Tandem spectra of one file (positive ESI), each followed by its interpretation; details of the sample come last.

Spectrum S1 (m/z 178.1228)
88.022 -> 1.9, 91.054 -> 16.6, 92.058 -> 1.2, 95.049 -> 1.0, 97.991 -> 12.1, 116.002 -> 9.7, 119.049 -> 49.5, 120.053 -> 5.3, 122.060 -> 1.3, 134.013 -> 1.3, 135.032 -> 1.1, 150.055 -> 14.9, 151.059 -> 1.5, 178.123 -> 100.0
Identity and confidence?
Composition C11H16NO+; not identified further. Eluted at 228 s.
Peak formulas, by exact mass: 178.123 precursor | 119.049 C8H7O+ | 91.054 C7H7+

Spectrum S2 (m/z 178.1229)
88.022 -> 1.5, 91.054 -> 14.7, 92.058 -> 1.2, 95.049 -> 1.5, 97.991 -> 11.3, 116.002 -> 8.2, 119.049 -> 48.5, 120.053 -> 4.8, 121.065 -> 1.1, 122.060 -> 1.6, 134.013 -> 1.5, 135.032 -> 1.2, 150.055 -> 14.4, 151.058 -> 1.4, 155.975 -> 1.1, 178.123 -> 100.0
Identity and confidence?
Composition C11H16NO+; not identified further. Eluted at 239 s.
Peak formulas, by exact mass: 178.123 precursor | 119.049 C8H7O+ | 91.054 C7H7+

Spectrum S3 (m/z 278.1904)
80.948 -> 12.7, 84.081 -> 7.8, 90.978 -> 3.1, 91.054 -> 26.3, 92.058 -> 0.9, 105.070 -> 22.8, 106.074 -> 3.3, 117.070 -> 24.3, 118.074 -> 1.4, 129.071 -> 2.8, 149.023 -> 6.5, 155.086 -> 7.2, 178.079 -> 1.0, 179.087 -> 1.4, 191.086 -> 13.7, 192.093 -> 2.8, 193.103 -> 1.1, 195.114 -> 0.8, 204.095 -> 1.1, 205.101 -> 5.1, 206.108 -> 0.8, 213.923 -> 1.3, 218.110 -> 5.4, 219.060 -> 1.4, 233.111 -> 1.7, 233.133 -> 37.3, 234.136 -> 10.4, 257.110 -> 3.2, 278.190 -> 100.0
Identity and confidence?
Composition C20H24N+; not identified further. Likely class: Dibenzocycloheptenes. Eluted at 234 s.
Peak formulas, by exact mass: 278.190 precursor | 233.133 C18H17+ | 218.110 C17H14+• | 205.101 C16H13+ | 191.086 C15H11+ | 155.086 C12H11+ | 117.070 C9H9+ | 105.070 C8H9+ | 91.054 C7H7+ | 84.081 C5H10N+

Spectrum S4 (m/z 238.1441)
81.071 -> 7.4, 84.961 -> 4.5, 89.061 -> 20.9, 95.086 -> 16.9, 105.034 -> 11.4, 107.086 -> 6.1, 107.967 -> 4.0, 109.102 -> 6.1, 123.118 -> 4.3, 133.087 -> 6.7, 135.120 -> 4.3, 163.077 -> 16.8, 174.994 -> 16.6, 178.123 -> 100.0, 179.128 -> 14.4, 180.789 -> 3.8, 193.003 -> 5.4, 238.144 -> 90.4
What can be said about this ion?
Composition C13H20NO3+; not identified further. Eluted at 255 s.
Peak formulas, by exact mass: 238.144 precursor | 178.123 C11H16NO+ | 123.118 C9H15+ | 109.102 C8H13+ | 107.086 C8H11+ | 105.034 C7H5O+ | 95.086 C7H11+ | 81.071 C6H9+

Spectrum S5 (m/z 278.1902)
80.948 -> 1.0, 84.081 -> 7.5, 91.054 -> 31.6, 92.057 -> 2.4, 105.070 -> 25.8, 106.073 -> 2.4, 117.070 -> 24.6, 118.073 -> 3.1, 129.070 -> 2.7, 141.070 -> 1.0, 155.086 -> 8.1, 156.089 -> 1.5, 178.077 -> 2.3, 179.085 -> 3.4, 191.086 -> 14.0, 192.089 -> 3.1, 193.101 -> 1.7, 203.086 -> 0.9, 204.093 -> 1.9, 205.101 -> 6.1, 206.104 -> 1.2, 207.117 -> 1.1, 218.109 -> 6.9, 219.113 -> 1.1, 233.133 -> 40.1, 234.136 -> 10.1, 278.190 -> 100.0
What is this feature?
Composition C20H24N+; not identified further. Likely class: Dibenzocycloheptenes. Eluted at 229 s.
Peak formulas, by exact mass: 278.190 precursor | 233.133 C18H17+ | 218.109 C17H14+• | 205.101 C16H13+ | 193.101 C15H13+ | 191.086 C15H11+ | 179.085 C14H11+ | 155.086 C12H11+ | 129.070 C10H9+ | 117.070 C9H9+ | 105.070 C8H9+ | 91.054 C7H7+ | 84.081 C5H10N+

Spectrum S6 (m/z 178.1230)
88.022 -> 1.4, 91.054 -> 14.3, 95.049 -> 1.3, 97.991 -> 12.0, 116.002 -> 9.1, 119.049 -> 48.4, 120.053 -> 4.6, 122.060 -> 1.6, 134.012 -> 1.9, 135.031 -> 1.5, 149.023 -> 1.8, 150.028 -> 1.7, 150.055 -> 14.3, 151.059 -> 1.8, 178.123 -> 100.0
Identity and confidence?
Composition C11H16NO+; not identified further. Eluted at 261 s.
Peak formulas, by exact mass: 178.123 precursor | 119.049 C8H7O+ | 91.054 C7H7+

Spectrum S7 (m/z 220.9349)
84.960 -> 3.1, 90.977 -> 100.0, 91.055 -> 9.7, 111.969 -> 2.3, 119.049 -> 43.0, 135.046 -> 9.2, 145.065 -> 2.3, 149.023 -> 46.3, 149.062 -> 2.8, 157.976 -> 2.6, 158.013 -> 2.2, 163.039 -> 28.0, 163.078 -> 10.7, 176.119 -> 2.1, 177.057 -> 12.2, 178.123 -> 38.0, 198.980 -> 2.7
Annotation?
Not annotated. Eluted at 262 s.

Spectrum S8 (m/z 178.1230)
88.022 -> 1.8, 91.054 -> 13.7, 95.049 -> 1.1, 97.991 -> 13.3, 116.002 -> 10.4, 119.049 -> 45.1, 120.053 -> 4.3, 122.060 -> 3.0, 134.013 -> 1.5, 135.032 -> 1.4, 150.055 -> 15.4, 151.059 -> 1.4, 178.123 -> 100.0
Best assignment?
Composition C11H16NO+; not identified further. Eluted at 250 s.
Peak formulas, by exact mass: 178.123 precursor | 122.060 C7H8NO+ | 119.049 C8H7O+ | 91.054 C7H7+

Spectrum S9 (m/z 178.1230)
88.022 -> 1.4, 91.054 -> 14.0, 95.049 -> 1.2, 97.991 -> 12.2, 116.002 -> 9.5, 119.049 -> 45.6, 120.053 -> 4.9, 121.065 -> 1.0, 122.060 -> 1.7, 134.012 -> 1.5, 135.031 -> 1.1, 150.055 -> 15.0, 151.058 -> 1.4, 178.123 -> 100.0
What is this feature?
Composition C11H16NO+; not identified further. Eluted at 233 s.
Peak formulas, by exact mass: 178.123 precursor | 119.049 C8H7O+ | 91.054 C7H7+

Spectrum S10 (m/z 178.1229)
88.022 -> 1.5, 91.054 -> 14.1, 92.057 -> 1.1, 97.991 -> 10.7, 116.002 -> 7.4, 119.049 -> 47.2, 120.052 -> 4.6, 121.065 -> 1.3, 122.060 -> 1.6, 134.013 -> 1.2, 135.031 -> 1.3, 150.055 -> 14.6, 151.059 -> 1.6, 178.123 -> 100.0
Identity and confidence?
Composition C11H16NO+; not identified further. Eluted at 244 s.
Peak formulas, by exact mass: 178.123 precursor | 119.049 C8H7O+ | 91.054 C7H7+

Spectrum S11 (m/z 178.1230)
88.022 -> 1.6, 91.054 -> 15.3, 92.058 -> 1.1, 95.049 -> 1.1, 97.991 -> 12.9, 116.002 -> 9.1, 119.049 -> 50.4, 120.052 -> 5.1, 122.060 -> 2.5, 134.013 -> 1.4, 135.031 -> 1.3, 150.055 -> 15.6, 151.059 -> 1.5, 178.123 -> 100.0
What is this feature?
Composition C11H16NO+; not identified further. Eluted at 255 s.
Peak formulas, by exact mass: 178.123 precursor | 122.060 C7H8NO+ | 119.049 C8H7O+ | 91.054 C7H7+

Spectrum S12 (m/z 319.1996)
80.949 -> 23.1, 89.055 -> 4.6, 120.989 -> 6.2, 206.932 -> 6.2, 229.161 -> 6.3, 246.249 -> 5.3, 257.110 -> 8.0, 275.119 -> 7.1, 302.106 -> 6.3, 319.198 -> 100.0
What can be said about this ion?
No annotation. Eluted at 230 s.

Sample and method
Sample origin: Zea mays
Mass spectrometer: Q-Exactive
Preparation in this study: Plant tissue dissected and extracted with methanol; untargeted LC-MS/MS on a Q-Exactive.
Material: corn plant tissue
Extract: methanol
Treatment: untreated control
Data set: Corn-Bacillus Interaction V
